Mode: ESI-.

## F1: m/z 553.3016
59.0138 (1.000) C2H3O2-
61.9882 (0.045)
71.0138 (0.103) C3H3O2-
73.0296 (0.109) C3H5O2-
89.0245 (0.044) C3H5O3-
96.9602 (0.070)
101.0244 (0.117) C4H5O3-
113.0245 (0.061) C5H5O3-
191.0564 (0.073) C7H11O6-
-> Best ion formula, uncertain: C29H45O10-. (p = 0.51). CE 27.5.

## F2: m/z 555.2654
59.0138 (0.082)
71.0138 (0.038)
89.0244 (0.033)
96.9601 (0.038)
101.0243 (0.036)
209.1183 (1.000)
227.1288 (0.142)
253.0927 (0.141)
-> Unassigned. CE 27.5.

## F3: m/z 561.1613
59.0138 (0.050) C2H3O2-
61.9882 (0.032)
71.0137 (0.062) C3H3O2-
93.0345 (0.112) C6H5O-
95.0502 (0.041) C6H7O-
96.9600 (0.161)
105.0346 (0.155) C7H5O-
111.0451 (0.044) C6H7O2-
133.0295 (1.000) C8H5O2-
134.0379 (0.056)
135.0452 (0.096) C8H7O2-
137.0242 (0.050) C7H5O3-
155.0349 (0.045) C7H7O4-
173.0453 (0.256) C7H9O5-
177.0191 (0.816) C9H5O4-
178.0270 (0.108) C9H6O4-•
179.0350 (0.052) C9H7O4-
191.0559 (0.147) C7H11O6-
351.0717 (0.098)
387.1067 (0.068)
423.1070 (0.046)
-> Likely formula C27H30O13 ([M-H]-, ion C27H29O13-). (p = 0.93). CE 27.5.

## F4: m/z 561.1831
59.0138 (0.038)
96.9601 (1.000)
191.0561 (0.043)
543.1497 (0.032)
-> Unassigned. CE 27.5.

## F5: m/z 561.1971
59.0138 (1.000) C2H3O2-
71.0138 (0.411) C3H3O2-
73.0294 (0.535) C3H5O2-
83.0138 (0.137) C4H3O2-
85.0295 (0.154) C4H5O2-
93.0345 (0.258) C6H5O-
96.9600 (0.164)
101.0244 (0.531) C4H5O3-
113.0244 (0.183) C5H5O3-
136.0166 (0.651) C7H4O3-•
151.0400 (0.836) C8H7O3-
161.0453 (0.167) C6H9O5-
173.0451 (0.150)
191.0560 (0.649) C7H11O6-
269.0451 (0.185)
297.0401 (0.105)
309.0765 (0.132)
339.1237 (0.290)
357.1340 (0.885)
369.0962 (0.143)
423.1084 (0.252)
543.1490 (0.315)
-> Likely formula C28H34O12 ([M-H]-, ion C28H33O12-). (p = 0.93). CE 27.5.

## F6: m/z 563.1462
59.0138 (0.334) C2H3O2-
60.9930 (0.129) CHO3-
71.0138 (0.097) C3H3O2-
72.9931 (0.785) C2HO3-
75.0087 (0.191) C2H3O3-
87.0088 (0.063) C3H3O3-
89.0244 (0.409) C3H5O3-
99.0089 (0.038)
105.0196 (0.046) C3H5O4-
115.0037 (0.365) C4H3O4-
117.0194 (0.196) C4H5O4-
133.0143 (1.000) C4H5O5-
145.0143 (0.600) C5H5O5-
221.0306 (0.309) C7H9O8-
503.1614 (0.047)
-> Likely formula C19H32O19 ([M-H]-, ion C19H31O19-). (p = 0.98). CE 27.5.

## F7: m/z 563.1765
59.0138 (0.059) C2H3O2-
67.0189 (0.045) C4H3O-
71.0138 (0.052) C3H3O2-
93.0346 (0.275) C6H5O-
111.0089 (0.041) C5H3O3-
111.0451 (0.045) C6H7O2-
134.0374 (0.041)
137.0244 (0.045) C7H5O3-
150.0322 (0.049)
155.0349 (0.048) C7H7O4-
165.0556 (0.040) C9H9O3-
173.0453 (1.000) C7H9O5-
191.0562 (0.037)
193.0505 (0.071) C10H9O4-
341.1025 (0.037)
504.2808 (0.055)
563.1807 (0.032) precursor
-> Likely formula C27H32O13 ([M-H]-, ion C27H31O13-). (p = 0.99). CE 27.5.

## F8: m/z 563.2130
85.0294 (0.098) C4H5O2-
87.0087 (0.084) C3H3O3-
93.0346 (0.435) C6H5O-
133.0295 (0.261) C8H5O2-
134.0375 (0.301) C8H6O2-•
135.0452 (0.682) C8H7O2-
137.0244 (0.211) C7H5O3-
151.0401 (0.091) C8H7O3-
173.0454 (0.839) C7H9O5-
177.0192 (0.098) C9H5O4-
178.0270 (0.306) C9H6O4-•
179.0348 (0.145) C9H7O4-
191.0560 (1.000) C7H11O6-
211.1340 (0.082) C12H19O3-
308.0901 (0.156)
309.1487 (0.096)
327.1599 (0.258)
345.1702 (0.351)
351.0716 (0.102)
352.0796 (0.296)
371.1494 (0.468)
563.2127 (0.436) precursor
-> Likely formula C28H36O12 ([M-H]-, ion C28H35O12-). (p = 0.96). CE 27.5.

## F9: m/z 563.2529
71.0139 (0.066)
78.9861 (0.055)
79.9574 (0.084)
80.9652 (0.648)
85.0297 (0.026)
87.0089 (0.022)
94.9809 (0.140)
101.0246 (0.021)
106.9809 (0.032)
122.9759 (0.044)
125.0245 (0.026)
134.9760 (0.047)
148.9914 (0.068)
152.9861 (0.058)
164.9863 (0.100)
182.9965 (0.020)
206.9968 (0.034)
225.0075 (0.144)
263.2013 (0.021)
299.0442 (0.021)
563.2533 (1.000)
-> Unknown. CE 27.5.

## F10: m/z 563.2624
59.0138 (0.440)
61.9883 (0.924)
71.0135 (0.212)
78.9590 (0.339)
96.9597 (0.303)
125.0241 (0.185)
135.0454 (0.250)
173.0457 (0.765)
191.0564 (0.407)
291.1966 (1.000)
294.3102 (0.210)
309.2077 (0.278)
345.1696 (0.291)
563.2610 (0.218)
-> Unknown. CE 27.5.

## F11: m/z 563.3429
59.0138 (1.000) C2H3O2-
71.0138 (0.236) C3H3O2-
73.0294 (0.053) C3H5O2-
85.0294 (0.156) C4H5O2-
89.0244 (0.079) C3H5O3-
93.0345 (0.063) C6H5O-
101.0244 (0.128) C4H5O3-
113.0244 (0.131) C5H5O3-
171.1025 (0.078) C9H15O3-
173.0454 (0.176) C7H9O5-
191.0559 (0.105) C7H11O6-
201.1495 (0.051) C11H21O3-
211.1337 (0.059) C12H19O3-
253.0926 (0.158)
327.2172 (0.285)
345.1693 (0.077)
359.2800 (0.144)
371.1494 (0.069)
389.1605 (0.053)
503.3221 (0.962)
504.3263 (0.062)
521.3326 (0.279)
-> Composition C28H51O11-; not identified further. (p = 0.98). CE 27.5.

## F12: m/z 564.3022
59.0138 (0.203) C2H3O2-
61.9883 (0.184)
71.0138 (0.181) C3H3O2-
73.0295 (0.073) C3H5O2-
83.0138 (0.045) C4H3O2-
85.0294 (0.098) C4H5O2-
89.0244 (0.044) C3H5O3-
93.0344 (0.038)
96.9602 (0.104)
101.0245 (0.165) C4H5O3-
111.0086 (0.041) C5H3O3-
113.0247 (0.070) C5H5O3-
173.0452 (0.065) C7H9O5-
292.1926 (0.039)
342.2289 (0.184) C18H32NO5-
504.2815 (1.000) C24H42NO10- (C2H4O2 lost)
505.2850 (0.044)
-> Composition C26H46NO12-; not identified further. (p = 0.98). CE 27.5.

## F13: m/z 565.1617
55.0188 (0.122) C3H3O-
57.0345 (0.184) C3H5O-
59.0137 (0.101) C2H3O2-
61.9883 (0.063)
71.0138 (0.126) C3H3O2-
75.0086 (0.060) C2H3O3-
83.0138 (0.359) C4H3O2-
85.0295 (0.211) C4H5O2-
87.0087 (0.298) C3H3O3-
89.0245 (0.033)
99.0089 (0.108) C4H3O3-
101.0244 (0.043) C4H5O3-
111.0088 (0.150) C5H3O3-
129.0194 (1.000) C5H5O4-
143.0350 (0.144) C6H7O4-
147.0300 (0.395) C5H7O5-
161.0454 (0.060) C6H9O5-
191.0197 (0.311) C6H7O7-
223.0457 (0.218) C7H11O8-
-> Composition C19H33O19-; not identified further. (p = 0.94). CE 27.5.

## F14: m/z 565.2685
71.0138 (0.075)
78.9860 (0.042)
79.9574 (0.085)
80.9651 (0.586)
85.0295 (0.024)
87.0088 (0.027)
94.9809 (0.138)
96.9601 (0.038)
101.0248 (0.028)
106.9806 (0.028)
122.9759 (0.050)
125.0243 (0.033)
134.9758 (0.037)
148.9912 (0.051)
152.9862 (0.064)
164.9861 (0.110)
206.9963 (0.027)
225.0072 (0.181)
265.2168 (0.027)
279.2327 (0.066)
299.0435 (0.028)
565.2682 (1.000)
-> Unknown. CE 27.5.

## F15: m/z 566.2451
59.0138 (0.654) C2H3O2-
61.9883 (1.000)
71.0138 (0.097) C3H3O2-
85.0293 (0.044) C4H5O2-
89.0244 (0.033)
96.9601 (0.121)
101.0245 (0.050) C4H5O3-
113.0244 (0.052) C5H5O3-
173.0458 (0.068) C7H9O5-
191.0565 (0.057) C7H11O6-
399.2381 (0.108)
417.2497 (0.041) C21H37O8-
459.2616 (0.072) C23H39O9-
506.3401 (0.035)
-> Best ion formula, uncertain: C24H40NO14-. (p = 0.51). CE 27.5.

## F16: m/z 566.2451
59.0138 (0.654) C2H3O2-
61.9883 (1.000)
71.0138 (0.097) C3H3O2-
85.0293 (0.044) C4H5O2-
89.0244 (0.033)
96.9601 (0.121)
101.0245 (0.050) C4H5O3-
113.0244 (0.052) C5H5O3-
173.0458 (0.068) C7H9O5-
191.0565 (0.057) C7H11O6-
399.2381 (0.108)
417.2497 (0.041) C21H37O8-
459.2616 (0.072) C23H39O9-
506.3401 (0.035)
-> Best ion formula, uncertain: C24H40NO14-. (p = 0.51). CE 27.5.

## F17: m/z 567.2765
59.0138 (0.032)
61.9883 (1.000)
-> No annotation. CE 27.5.

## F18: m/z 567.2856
71.0138 (0.072) C3H3O2-
73.0293 (0.020)
78.9589 (0.025)
78.9860 (0.044) CH3O2S-
79.9573 (0.084)
80.9651 (0.551) HO3S-
87.0086 (0.020)
94.9808 (0.125) CH3O3S-
96.9601 (0.020)
106.9807 (0.027) C2H3O3S-
122.9758 (0.052) C2H3O4S-
125.0246 (0.020)
134.9758 (0.034) C3H3O4S-
148.9909 (0.048) C4H5O4S-
152.9860 (0.071) C3H5O5S-
164.9865 (0.109) C4H5O5S-
182.9963 (0.022)
225.0072 (0.142) C6H9O7S-
245.0431 (0.021)
299.0432 (0.021)
482.2607 (0.049)
567.2842 (1.000) precursor
-> Likely formula C26H48O11S ([M-H]-, ion C26H47O11S-). Class: Glycerolipids. (p = 0.93). CE 27.5.

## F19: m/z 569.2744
68.9957 (0.074)
70.0369 (0.045)
78.9590 (0.549) O3P-
96.9696 (0.103) H2O4P-
112.9857 (0.093)
152.9958 (0.730) C3H6O5P-
171.0061 (0.023)
223.0007 (0.098)
241.0118 (0.191) C6H10O8P-
253.2171 (0.644)
254.2209 (0.025)
315.0482 (0.124)
569.2727 (1.000) precursor
-> lysophosphatidylinositol; LPI 16:1; C25H47O12P; [M-H]-. CE 27.5.

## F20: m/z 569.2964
59.0138 (1.000) C2H3O2-
71.0138 (0.308) C3H3O2-
73.0294 (0.210) C3H5O2-
83.0138 (0.055) C4H3O2-
85.0296 (0.062) C4H5O2-
89.0244 (0.144) C3H5O3-
101.0244 (0.190) C4H5O3-
113.0245 (0.232) C5H5O3-
119.0348 (0.048) C4H7O4-
161.0455 (0.081) C6H9O5-
465.2847 (0.075)
483.2945 (0.033)
-> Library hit: C=C1C(OC2OC(CO)C(O)C(O)C2O)CC2C(C)(C)C(O)CCC2(C)C1CCC(C)=CCOC(=O)CC(=O)O; C29H46O11; [M-H]-. Stereochemistry is not determined. CE 27.5.

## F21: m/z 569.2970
59.0138 (1.000) C2H3O2-
61.9883 (0.177)
71.0138 (0.133) C3H3O2-
73.0295 (0.096) C3H5O2-
89.0244 (0.063) C3H5O3-
101.0244 (0.081) C4H5O3-
113.0245 (0.087) C5H5O3-
161.0458 (0.037) C6H9O5-
-> [M-H]- of C29H46O11; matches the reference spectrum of C=C1C(OC2OC(CO)C(O)C(O)C2O)CC2C(C)(C)C(O)CCC2(C)C1CCC(C)=CCOC(=O)CC(=O)O. A positional isomer or stereoisomer could give the same spectrum. CE 27.5.

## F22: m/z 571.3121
59.0138 (1.000) C2H3O2-
61.9882 (0.054)
71.0138 (0.184) C3H3O2-
73.0295 (0.051) C3H5O2-
85.0295 (0.055) C4H5O2-
89.0245 (0.050) C3H5O3-
96.9601 (0.037)
101.0245 (0.090) C4H5O3-
101.0610 (0.031)
113.0241 (0.049) C5H5O3-
467.3013 (0.193)
485.3117 (0.169)
-> Likely formula C29H48O11 ([M-H]-, ion C29H47O11-). (p = 0.97). CE 27.5.

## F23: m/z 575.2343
59.0138 (0.059) C2H3O2-
67.0189 (0.054) C4H3O-
71.0138 (0.071) C3H3O2-
85.0294 (0.054) C4H5O2-
93.0346 (0.395) C6H5O-
96.9601 (0.100)
111.0451 (0.100) C6H7O2-
137.0244 (0.082) C7H5O3-
155.0350 (0.100) C7H7O4-
165.1284 (0.157) C11H17O-
173.0454 (1.000) C7H9O5-
183.1389 (0.459) C11H19O2-
191.0561 (0.256) C7H11O6-
227.1288 (0.262) C12H19O4-
383.1699 (0.040)
401.1814 (0.333)
575.2346 (0.740) precursor
-> Likely formula C26H40O14 ([M-H]-, ion C26H39O14-). (p = 0.96). CE 27.5.

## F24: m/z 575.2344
59.0137 (0.066) C2H3O2-
71.0138 (0.070) C3H3O2-
83.0501 (0.033)
85.0295 (0.066) C4H5O2-
87.0088 (0.034)
93.0345 (0.198) C6H5O-
96.9601 (0.091)
111.0452 (0.111) C6H7O2-
114.0560 (0.032)
137.0244 (0.043) C7H5O3-
155.0348 (0.139) C7H7O4-
165.1284 (0.364) C11H17O-
173.0453 (0.358) C7H9O5-
183.1389 (0.987) C11H19O2-
184.1425 (0.040)
191.0560 (0.536) C7H11O6-
209.1180 (0.036)
227.1287 (0.544) C12H19O4-
383.1690 (0.038)
401.1823 (0.431) C19H29O9-
471.1555 (0.036)
575.2347 (1.000) precursor
-> Likely formula C26H40O14 ([M-H]-, ion C26H39O14-). Class: Carboxylic acids and derivatives. (p = 0.94). CE 27.5.

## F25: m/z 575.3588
69.0346 (0.096) C4H5O-
125.0973 (0.038) C8H13O-
151.1132 (0.064) C10H15O-
161.0975 (0.112) C11H13O-
179.1078 (0.371) C11H15O2-
197.1184 (0.927) C11H17O3-
198.1218 (0.033)
223.0978 (0.052) C12H15O4-
241.1081 (0.122) C12H17O5-
277.2173 (0.682) C18H29O2-
278.2207 (0.033)
297.1340 (0.097)
315.1445 (0.217)
575.3588 (1.000) precursor
-> Likely formula C33H52O8 ([M-H]-, ion C33H51O8-). (p = 0.97). CE 27.5.

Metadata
Source given for the study: Broussonetia papyrifera
Mass spectrometer: Q Exactive
Project: Reference metabolome of Broussonetia papyrifera, several tissues, redundant spectra removed
